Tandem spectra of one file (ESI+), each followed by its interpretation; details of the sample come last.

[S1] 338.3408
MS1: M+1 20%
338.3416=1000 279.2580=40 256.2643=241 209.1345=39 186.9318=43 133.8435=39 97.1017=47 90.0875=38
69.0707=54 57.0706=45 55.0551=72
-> Ion formula C22H44NO+; adduct and structure open. Observed at 2.6 min. Energy setting: 40.
Structure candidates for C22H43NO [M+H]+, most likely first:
28% N-cyclohexylhexadecanamide, CCCCCCCCCCCCCCCC(=O)NC1CCCCC1
72% something else
Peak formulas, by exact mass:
55.0551 C4H7+
57.0706 C4H9+
69.0707 C5H9+
97.1017 C7H13+
256.2643 C16H34NO+ (C6H10 lost)
338.3416 C22H44NO+ (precursor)

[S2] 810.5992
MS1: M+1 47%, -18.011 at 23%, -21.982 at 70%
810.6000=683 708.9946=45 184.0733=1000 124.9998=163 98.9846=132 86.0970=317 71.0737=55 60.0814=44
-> Lipid: PC 38:4 (C46H84NO8P, [M+H]+). Observed at 2.6 min. Energy setting: 40.
Peak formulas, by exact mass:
60.0814 C3H10N+
86.0970 C5H12N+
98.9846 H4O4P+
124.9998 C2H6O4P+
184.0733 C5H15NO4P+
810.6000 C46H85NO8P+ (precursor)

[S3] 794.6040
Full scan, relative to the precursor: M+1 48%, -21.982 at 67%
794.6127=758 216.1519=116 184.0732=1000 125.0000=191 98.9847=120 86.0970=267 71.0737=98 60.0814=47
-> Lipid: PC O-38:5 (C46H84NO7P, [M+H]+). Observed at 2.6 min. Energy setting: 40.
Peak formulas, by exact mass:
60.0814 C3H10N+
86.0970 C5H12N+
98.9847 H4O4P+
125.0000 C2H6O4P+
184.0732 C5H15NO4P+
794.6127 C46H85NO7P+ (precursor)

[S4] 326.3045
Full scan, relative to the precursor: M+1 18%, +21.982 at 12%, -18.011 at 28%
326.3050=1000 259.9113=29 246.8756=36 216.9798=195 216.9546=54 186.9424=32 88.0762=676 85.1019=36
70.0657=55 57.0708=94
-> Ion formula C20H40NO2+; adduct and structure open. Observed at 2.7 min. Energy setting: 40.
Structure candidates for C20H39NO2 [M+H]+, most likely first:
14% 1-morpholin-4-ylhexadecan-1-one, CCCCCCCCCCCCCCCC(=O)N1CCOCC1
86% something else
Peak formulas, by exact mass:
57.0708 C4H9+
70.0657 C4H8N+
85.1019 C6H13+
88.0762 C4H10NO+
326.3050 C20H40NO2+ (precursor)

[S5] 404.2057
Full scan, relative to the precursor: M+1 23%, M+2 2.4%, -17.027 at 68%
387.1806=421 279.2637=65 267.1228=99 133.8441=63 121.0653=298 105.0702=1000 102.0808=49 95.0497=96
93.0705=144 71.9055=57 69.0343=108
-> Likely formula C22H26O6 ([M+NH4]+, ion C22H30NO6+). Observed at 2.8 min. Energy setting: 40.
Structure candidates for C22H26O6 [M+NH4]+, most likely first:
47% Cc1ccc(C2OC3COC(c4ccc(C)cc4)OC3C(C(O)CO)O2)cc1
6% Cc1cccc(C2OC3COC(c4cccc(C)c4)OC3C(C(O)CO)O2)c1
5% Cc1ccccc1C1OC2COC(c3ccccc3C)OC2C(C(O)CO)O1
4% Cc1ccc(C2OCC(C3OC(c4ccc(C)cc4)OC3C(O)CO)O2)cc1
38% something else
Peak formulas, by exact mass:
69.0343 C4H5O+
93.0705 C7H9+
95.0497 C6H7O+
105.0702 C8H9+
121.0653 C8H9O+
267.1228 C14H19O5+ (C8H11NO lost)
387.1806 C22H27O6+ (NH3 lost)

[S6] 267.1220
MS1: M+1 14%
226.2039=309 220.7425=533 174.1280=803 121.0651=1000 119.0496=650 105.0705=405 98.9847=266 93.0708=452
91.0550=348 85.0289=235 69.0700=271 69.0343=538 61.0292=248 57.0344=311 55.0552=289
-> Ion formula C14H19O5+; adduct and structure open. Observed at 2.8 min. Energy setting: 40.
Peak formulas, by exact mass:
55.0552 C4H7+
57.0344 C3H5O+
61.0292 C2H5O2+
69.0343 C4H5O+ (C10H14O4 lost)
69.0700 C5H9+ (C9H10O5 lost)
85.0289 C4H5O2+ (C10H14O3 lost)
91.0550 C7H7+ (C7H12O5 lost)
93.0708 C7H9+ (C7H10O5 lost)
105.0705 C8H9+ (C6H10O5 lost)
119.0496 C8H7O+ (C6H12O4 lost)
121.0651 C8H9O+ (C6H10O4 lost)

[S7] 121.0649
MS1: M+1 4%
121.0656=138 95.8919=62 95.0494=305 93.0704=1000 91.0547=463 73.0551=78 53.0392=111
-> Ion formula C8H9O+; adduct and structure open. Observed at 2.9 min. Energy setting: 40.
Peak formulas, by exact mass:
53.0392 C4H5+ (C4H4O lost)
91.0547 C7H7+ (CH2O lost)
93.0704 C7H9+ (CO lost)
95.0494 C6H7O+ (C2H2 lost)
121.0656 C8H9O+ (precursor)

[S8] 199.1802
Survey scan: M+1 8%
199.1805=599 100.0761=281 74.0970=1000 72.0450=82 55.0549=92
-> Likely formula C11H22N2O ([M+H]+, ion C11H23N2O+). Class: Organic carbonic acids and derivatives. Observed at 3.0 min. Energy setting: 40.
Structure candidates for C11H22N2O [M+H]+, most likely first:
20% 3-cyclohexyl-1,1-diethylurea, CCN(CC)C(=O)NC1CCCCC1
80% something else
Peak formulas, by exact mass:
55.0549 C4H7+ (C7H16N2O lost)
72.0450 C3H6NO+ (C8H17N lost)
74.0970 C4H12N+ (C7H11NO lost)
100.0761 C5H10NO+ (C6H13N lost)
199.1805 C11H23N2O+ (precursor)

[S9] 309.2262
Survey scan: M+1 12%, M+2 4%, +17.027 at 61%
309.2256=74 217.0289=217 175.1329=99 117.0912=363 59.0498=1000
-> Likely formula C15H32O6 ([M+H]+, ion C15H33O6+). Class: Organooxygen compounds. Observed at 3.0 min. Energy setting: 40.
Structure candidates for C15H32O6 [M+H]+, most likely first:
28% PPG (5), CC(O)COC(C)COC(C)COC(C)COC(C)CO
8% CC(O)COCC(C)OC(C)COCC(C)OC(C)CO
4% CC(O)COC(C)COCC(C)OCC(C)OCC(C)O
3% OCCCOCCCOCCCOCCCOCCCO
57% something else
Peak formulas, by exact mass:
59.0498 C3H7O+
117.0912 C6H13O2+ (C9H20O4 lost)
175.1329 C9H19O3+ (C6H14O3 lost)
309.2256 C15H33O6+ (precursor)

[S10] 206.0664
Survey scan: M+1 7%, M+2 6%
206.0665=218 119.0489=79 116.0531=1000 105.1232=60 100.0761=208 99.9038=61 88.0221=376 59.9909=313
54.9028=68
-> Likely formula C8H15NOS2 ([M+H]+, ion C8H16NOS2+). Observed at 3.0 min. Energy setting: 40.
Structure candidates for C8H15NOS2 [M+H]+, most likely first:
17% oxiran-2-ylmethyl N,N-diethylcarbamodithioate, CCN(CC)C(=S)SCC1CO1
9% 2-oxopropyl N,N-diethylcarbamodithioate, CCN(CC)C(=S)SCC(C)=O
74% something else
Peak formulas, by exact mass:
59.9909 CH2NS+ (C7H14OS lost)
88.0221 C3H6NS+ (C5H10OS lost)
100.0761 C5H10NO+ (C3H6S2 lost)
116.0531 C5H10NS+ (C3H6OS lost)
206.0665 C8H16NOS2+ (precursor)

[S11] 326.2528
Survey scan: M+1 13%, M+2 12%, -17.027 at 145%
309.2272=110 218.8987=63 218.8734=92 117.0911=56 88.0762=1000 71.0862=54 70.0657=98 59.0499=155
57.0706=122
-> Ion formula C15H36NO6+; adduct and structure open. Class: Organooxygen compounds. This ion alone may not settle the call. Observed at 3.0 min. Energy setting: 40.
Peak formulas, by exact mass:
57.0706 C4H9+
59.0499 C3H7O+
71.0862 C5H11+
117.0911 C6H13O2+
309.2272 C15H33O6+ (NH3 lost)

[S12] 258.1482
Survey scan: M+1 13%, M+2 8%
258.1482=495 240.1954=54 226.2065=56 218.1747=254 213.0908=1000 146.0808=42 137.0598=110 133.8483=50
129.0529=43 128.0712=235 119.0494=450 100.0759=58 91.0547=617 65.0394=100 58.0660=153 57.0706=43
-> Ion formula C16H20NO2+; adduct and structure open. Observed at 3.1 min. Energy setting: 40.
Structure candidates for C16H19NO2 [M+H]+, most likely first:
23% Medifoxamine, CN(C)CC(Oc1ccccc1)Oc1ccccc1
8% 4-[2-(dimethylamino)-1-(4-hydroxyphenyl)ethyl]phenol, CN(C)CC(c1ccc(O)cc1)c1ccc(O)cc1
69% something else
Peak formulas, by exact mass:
57.0706 C4H9+
58.0660 C3H8N+
65.0394 C5H5+ (C11H15NO2 lost)
91.0547 C7H7+ (C9H13NO2 lost)
100.0759 C5H10NO+ (C11H10O lost)
119.0494 C8H7O+ (C8H13NO lost)
128.0712 C6H10NO2+ (C10H10 lost)
137.0598 C8H9O2+ (C8H11N lost)
213.0908 C14H13O2+ (C2H7N lost)
258.1482 C16H20NO2+ (precursor)

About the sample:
Mass spectrometer: Thermo Q Exactive Orbitrap
Material: DMEM with 10% fetal bovine serum
Run type: medium control
This injection: group: DON; chromatography: HILIC; SeQuant ZIC-pHILIC 5um polymer, 150x2.1mm
Study: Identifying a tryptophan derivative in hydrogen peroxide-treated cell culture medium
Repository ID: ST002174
